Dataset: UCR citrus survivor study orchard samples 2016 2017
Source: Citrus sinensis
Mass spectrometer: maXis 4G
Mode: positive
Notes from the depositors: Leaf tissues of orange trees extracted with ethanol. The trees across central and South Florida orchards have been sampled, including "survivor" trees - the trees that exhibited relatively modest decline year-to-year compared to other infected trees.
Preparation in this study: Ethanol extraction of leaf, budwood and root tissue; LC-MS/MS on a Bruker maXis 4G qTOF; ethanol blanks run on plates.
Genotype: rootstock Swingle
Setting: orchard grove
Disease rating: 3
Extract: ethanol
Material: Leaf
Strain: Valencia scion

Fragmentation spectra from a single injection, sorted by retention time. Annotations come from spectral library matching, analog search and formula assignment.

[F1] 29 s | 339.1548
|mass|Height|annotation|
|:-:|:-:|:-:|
|160.0762|100|C10H10NO+|
|339.1560|45|C16H23N2O6+ precursor|
|322.1281|28|C16H20NO6+|
|177.1025|14|C10H13N2O+|
|161.0779|11||
|337.1088|7||
Assignment: C16H23N2O6+; most likely C16H22N2O6 as [M+H]+. No structure assigned.
Ranked candidates for C16H22N2O6 [M+H]+: 9% NCCc1c[nH]c2ccc(OC3OC(CO)C(O)C(O)C3O)cc12 (in silico); 3% NCCc1cn(C2CC(O)C(O)C(O)(CO)O2)c2ccc(O)cc12; 3% NCCc1c[nH]c2cc(OC3OC(CO)C(O)C(O)C3O)ccc12 (in silico); 85% something else

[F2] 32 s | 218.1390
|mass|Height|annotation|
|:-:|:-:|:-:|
|218.1379|100|C10H20NO4+ precursor|
|85.0291|59|C4H5O2+|
|159.0631|18||
|86.0316|11||
|158.0582|10||
|144.1020|7|C7H14NO2+|
|201.1339|6||
|175.0875|6||
|156.0665|5|C7H10NO3+|
|181.0661|5||
|110.0238|5|C5H4NO2+|
|192.9905|5||
|202.0528|5||
|118.0314|4||
Assignment: Ion formula C10H20NO4+; adduct and structure open.

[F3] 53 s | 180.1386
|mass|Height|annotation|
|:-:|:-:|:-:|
|180.1385|100|C11H18NO+ precursor|
|134.0958|27|C9H12N+|
|121.0641|13|C8H9O+|
|135.1021|12||
|142.0071|9||
|162.8886|6||
|117.0372|4||
|169.0457|3||
|97.0085|3||
|97.9680|3||
|102.9711|3||
|172.0052|3||
|134.0130|2||
|145.0907|2||
Assignment: Ion formula C11H18NO+; adduct and structure open.

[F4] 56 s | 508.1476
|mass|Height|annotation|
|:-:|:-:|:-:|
|225.0759|100|C11H13O5+|
|183.0650|34|C9H11O4+|
|177.0552|29|C10H9O3+|
|122.0257|17||
|226.0796|11||
|346.1012|9||
|155.0705|6|C8H11O3+|
|227.0869|5|C18H11+|
|284.0815|4|C9H18NO7S+|
Assignment: Ion formula C20H30NO12S+; adduct and structure open.

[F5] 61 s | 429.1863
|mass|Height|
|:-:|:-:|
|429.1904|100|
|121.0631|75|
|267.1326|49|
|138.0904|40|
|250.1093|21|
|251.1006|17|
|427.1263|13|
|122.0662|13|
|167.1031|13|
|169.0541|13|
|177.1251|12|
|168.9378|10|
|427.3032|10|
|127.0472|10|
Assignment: No confident match or formula.

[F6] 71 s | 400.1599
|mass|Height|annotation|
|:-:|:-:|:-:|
|400.1617|100|C18H26NO9+ precursor|
|121.0651|65|C8H9O+|
|152.1074|31|C9H14NO+|
|127.0395|7|C6H7O3+|
|314.1629|6||
|122.0675|5||
|105.0901|4||
|105.0345|4|C7H5O+|
|356.1699|3|C17H26NO7+|
|268.0815|3|C12H14NO6+|
|145.0463|3||
|157.0857|3|C8H13O3+|
|171.0794|3||
|291.1801|3||
Assignment: C18H26NO9+; most likely C18H25NO9 as [M+H]+. No structure assigned. Class: Organooxygen compounds.
Ranked candidates for C18H25NO9 [M+H]+: 22% CNCCc1ccc(OC2OC(COC(=O)CC(=O)O)C(O)C(O)C2O)cc1 (in silico); 78% something else

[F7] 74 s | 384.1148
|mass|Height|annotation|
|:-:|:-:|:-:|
|252.0729|100|C9H10N5O4+|
|384.1155|64|C14H18N5O8+ precursor|
|192.0516|14||
|162.0764|13|C6H12NO4+|
|234.0620|12||
|188.0577|11|C8H6N5O+|
|206.0663|7|C7H12NO6+|
|382.1515|7||
|253.0755|6||
|136.0628|6|C5H6N5+|
|202.0815|4||
Assignment: C14H17N5O8, [M+H]+: S-N6-succinyladenosine or an isomer (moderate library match). O=C(O)CC(Nc1ncnc2c1ncn2C1OC(CO)C(O)C1O)C(=O)O. Compound class: Nucleosides, nucleotides, and analogues / Purine nucleosides.

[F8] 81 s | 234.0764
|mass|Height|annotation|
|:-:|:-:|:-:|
|234.0761|100|C12H12NO4+ precursor|
|174.0556|13|C10H8NO2+|
|188.0725|11||
|172.0762|11|C11H10NO+|
|190.0872|5|C11H12NO2+|
|175.0623|4|C10H9NO2+•|
|189.0782|4||
|144.0819|3|C10H10N+|
|146.0575|3||
|162.0519|3||
|160.0757|3|C10H10NO+|
|132.0824|2||
|159.0682|2|C10H9NO+•|
|144.0444|1|C9H6NO+|
Assignment: C12H12NO4+; most likely C12H11NO4 as [M+H]+. No structure assigned.

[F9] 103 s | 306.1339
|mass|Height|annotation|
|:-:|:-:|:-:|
|306.1337|100|C16H20NO5+ precursor|
|246.1124|43|C14H16NO3+|
|218.0807|32|C12H12NO3+|
|288.1235|29|C16H18NO4+|
|216.0657|10|C12H10NO3+|
|193.0491|7|C10H9O4+|
|188.0730|7||
|247.1143|7||
|232.0949|5||
|276.1222|5|C15H18NO4+|
|260.1263|5||
|289.1283|4||
|270.1138|3|C16H16NO3+|
|258.1081|3||
Assignment: C16H20NO5+; most likely C16H19NO5 as [M+H]+. No structure assigned. Class: Quinolines and derivatives.
Ranked candidates for C16H19NO5 [M+H]+: 6% zanthodioline, COc1cccc2c3c(c(=O)n(C)c12)C(O)C(O)C(C)(C)O3; 5% COc1cccc2c(=O)c3c(n(C)c12)OC(C(C)(O)CO)C3 (in silico); 3% COc1c(CC(=O)C(C)(C)O)c(=O)n(C)c2c(O)cccc12 (in silico); 86% something else

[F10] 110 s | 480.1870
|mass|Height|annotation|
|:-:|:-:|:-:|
|181.0501|100|C9H9O4+|
|480.1881|46|C23H30NO10+ precursor|
|121.0652|20|C8H9O+|
|316.0823|15|C16H14NO6+|
|138.0917|12|C8H12NO+|
|182.0551|7||
|343.1054|6||
|199.0610|6|C9H11O5+|
|301.0606|5||
|478.1401|5||
|325.0916|4|C15H17O8+|
|302.0629|4||
Assignment: C23H30NO10+; most likely C23H29NO10 as [M+H]+. No structure assigned. Class: Tannins.
Ranked candidates for C23H29NO10 [M+H]+: 22% COc1cc(C(=O)OCC2OC(Oc3ccc(CCN)cc3)C(O)C(O)C2O)cc(OC)c1O (in silico); 78% something else

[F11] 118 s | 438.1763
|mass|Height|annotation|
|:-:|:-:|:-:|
|438.1756|100|C21H28NO9+ precursor|
|276.1227|93|C15H18NO4+|
|216.1023|52|C13H14NO2+|
|258.1151|49||
|188.0715|38|C11H10NO2+|
|193.0503|19|C10H9O4+|
|259.1218|14|C15H17NO3+•|
|277.1254|13||
|218.0773|11||
|159.0044|10||
|396.2137|8||
|219.0638|7||
|179.0488|7|C13H7O+|
|153.1266|7||
Assignment: C21H28NO9+; most likely C21H27NO9 as [M+H]+. No structure assigned.

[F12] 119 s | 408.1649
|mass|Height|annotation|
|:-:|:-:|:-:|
|228.1031|100|C14H14NO2+|
|408.1647|94|C20H26NO8+ precursor|
|246.1133|56|C14H16NO3+|
|174.0558|33|C10H8NO2+|
|229.1046|18||
|364.2448|12||
|246.0773|12|C13H12NO4+|
|186.0560|11|C11H8NO2+|
|210.0924|9|C14H12NO+|
|162.0554|8|C9H8NO2+|
|127.0352|7||
|365.2540|6||
|209.1187|6|C12H17O3+|
|273.0800|5||
Assignment: C20H26NO8+; most likely C20H25NO8 as [M+H]+. No structure assigned.

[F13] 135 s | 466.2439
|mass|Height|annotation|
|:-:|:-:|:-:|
|466.2439|100|C24H36NO8+ precursor|
|149.0956|49|C10H13O+|
|121.0654|37|C8H9O+|
|138.0913|32|C8H12NO+|
|448.2331|15|C24H34NO7+|
|167.1065|15|C10H15O2+|
|293.1387|8|C16H21O5+|
|81.0695|6|C6H9+|
|121.1012|6|C9H13+|
|311.1505|5|C16H23O6+|
|329.1576|5||
|122.0637|4||
|139.0949|3||
|150.1009|3||
Assignment: C24H36NO8+; most likely C24H35NO8 as [M+H]+. No structure assigned.

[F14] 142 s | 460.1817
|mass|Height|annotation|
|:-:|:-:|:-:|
|152.0714|100|C8H10NO2+|
|134.0607|59|C8H8NO+|
|181.0494|13|C9H9O4+|
|153.0742|7||
|135.0645|6||
|147.0680|5||
Assignment: C20H30NO11+; most likely C20H29NO11 as [M+H]+. No structure assigned.

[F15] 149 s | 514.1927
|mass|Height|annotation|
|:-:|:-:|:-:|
|206.0812|100|C11H12NO3+|
|368.1355|17|C17H22NO8+|
|207.0847|13||
|191.0583|6||
|514.1916|6|C23H32NO12+ precursor|
Assignment: C23H32NO12+; most likely C23H31NO12 as [M+H]+. No structure assigned. Class: Quinolines and derivatives.
Ranked candidates for C23H31NO12 [M+H]+: 14% COc1cc(=O)n(C)c2c(OC3OC(COC4OC(C)C(O)C(O)C4O)C(O)C(O)C3O)cccc12 (in silico); 86% something else

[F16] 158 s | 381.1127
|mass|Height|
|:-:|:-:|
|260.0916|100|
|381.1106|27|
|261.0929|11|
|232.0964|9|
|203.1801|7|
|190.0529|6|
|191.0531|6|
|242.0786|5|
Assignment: No confident match or formula.

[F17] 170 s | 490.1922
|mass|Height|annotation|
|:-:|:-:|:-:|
|207.0658|100|C11H11O4+|
|175.0396|17|C10H7O3+|
|369.1194|16|C17H21O9+|
|208.0697|12||
|177.0549|6|C10H9O3+|
|147.0453|5|C9H7O2+|
|409.1128|4|C19H21O10+|
Assignment: C21H32NO12+; most likely C21H28O12 as [M+NH4]+. No structure assigned. Class: Cinnamic acids and derivatives.
Ranked candidates for C21H28O12 [M+NH4]+: 43% COc1cc(C=CC(=O)OCC2OC(OC(C)(C)C(=O)O)C(O)C(O)C2O)cc(OC)c1O; 57% something else

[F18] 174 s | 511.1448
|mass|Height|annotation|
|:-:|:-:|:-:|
|245.0810|100|C14H13O4+|
|493.1328|20|C23H25O12+|
|175.0399|16|C10H7O3+|
|246.0864|14||
|227.0694|8||
|203.0704|6|C12H11O3+|
|494.1341|5||
|273.0774|5|C15H13O5+|
|231.0503|5|C9H11O7+|
|287.0934|5|C16H15O5+|
Assignment: C23H27O13+; most likely C23H26O13 as [M+H]+. No structure assigned. Class: Coumarins and derivatives.
Ranked candidates for C23H26O13 [M+H]+: 14% CC1(C)Oc2ccc3ccc(=O)oc3c2C(O)C1OC1OC(COC(=O)CC(=O)O)C(O)C(O)C1O (in silico); 86% something else

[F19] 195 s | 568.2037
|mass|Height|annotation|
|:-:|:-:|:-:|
|207.0665|100|C11H11O4+|
|369.1172|18|C17H21O9+|
|175.0396|18|C10H7O3+|
|165.0543|13|C9H9O3+|
|176.0418|7||
|487.2332|7||
|208.0722|7||
|459.2504|6||
|566.1476|6||
|422.2734|6||
|119.0500|6|C8H7O+|
|256.1312|6||
|371.1180|5|C13H23O12+|
|161.0632|5||
Assignment: C26H34NO13+; most likely C26H30O13 as [M+NH4]+. No structure assigned.
Ranked candidates for C26H30O13 [M+NH4]+: 27% COC(=O)C1=COC(OC2OC(CO)C(O)C(O)C2O)C2C(CO)=CC(OC(=O)C=Cc3ccc(O)cc3)C12; 73% something else

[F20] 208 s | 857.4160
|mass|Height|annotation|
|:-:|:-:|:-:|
|515.2987|100|C30H43O7+|
|533.3133|39|C30H45O8+|
|516.3040|27||
|497.2909|24|C30H41O6+|
|149.0962|21|C10H13O+|
|303.0864|19|C16H15O6+|
|479.2770|18||
|498.2914|15||
|207.0676|14||
|177.0528|11||
|678.3507|10||
|451.2893|10|C22H43O9+|
|189.0919|8|C12H13O2+|
|465.1384|8|C22H25O11+|
Assignment: Ion formula C42H65O18+; adduct and structure open.

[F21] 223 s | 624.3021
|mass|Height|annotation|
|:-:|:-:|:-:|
|487.2334|100|C27H35O8+|
|547.2536|97|C29H39O10+|
|469.2231|58||
|488.2359|41||
|441.2244|36||
|423.2139|34||
|451.2065|30|C19H33NO11+•|
|607.2763|30|C31H43O12+|
|548.2578|27||
|355.1889|23||
|529.2422|22|C29H37O9+|
|470.2264|21||
|505.2447|20|C27H37O9+|
|452.2145|19|C19H34NO11+|
Assignment: Ion formula C31H46NO12+; adduct and structure open.

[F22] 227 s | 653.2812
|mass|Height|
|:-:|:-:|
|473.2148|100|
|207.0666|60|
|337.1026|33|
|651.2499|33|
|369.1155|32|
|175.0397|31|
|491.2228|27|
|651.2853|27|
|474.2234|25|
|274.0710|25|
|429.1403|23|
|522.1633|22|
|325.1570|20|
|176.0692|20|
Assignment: No annotation.

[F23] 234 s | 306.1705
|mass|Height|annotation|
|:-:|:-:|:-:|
|243.1010|100|C15H15O3+|
|131.0484|15|C9H7O+|
|189.0532|14||
|260.0981|14||
|244.1064|12||
|306.1700|10|C17H24NO4+ precursor|
|204.0613|6||
|243.1509|6||
|259.0994|6||
|101.0629|5||
|281.0221|5||
|188.0454|5||
|229.0602|5||
|145.0705|5||
Assignment: Ion formula C17H24NO4+; adduct and structure open.

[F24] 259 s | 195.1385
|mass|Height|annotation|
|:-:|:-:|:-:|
|151.1117|100|C10H15O+|
|133.1001|51||
|93.0695|40|C7H9+|
|119.0885|27||
|177.1243|23||
|129.0952|13||
|135.1149|13||
|111.0816|12|C7H11O+|
|149.1324|12|C11H17+|
|159.1170|12|C12H15+|
|159.0930|10||
|152.1162|9||
|107.0891|8||
|184.0491|8||
Assignment: Ion formula C12H19O2+; adduct and structure open.
Ranked candidates for C12H18O2 [M+H]+: 46% C=C(C)C1CC=C(C)C(OC(C)=O)C1; 54% something else

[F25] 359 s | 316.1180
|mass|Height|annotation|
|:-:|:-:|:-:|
|316.1180|100|C17H18NO5+ precursor|
|286.0706|35|C15H12NO5+|
|301.0961|7|C16H15NO5+•|
|258.0757|5|C14H12NO4+|
|287.0739|5||
|272.0925|4|C15H14NO4+|
|284.0527|3||
|149.0604|2|C9H9O2+|
|257.0653|2||
|300.0846|1||
Assignment: C17H18NO5+; most likely C17H17NO5 as [M+H]+. No structure assigned. Class: Quinolines and derivatives.
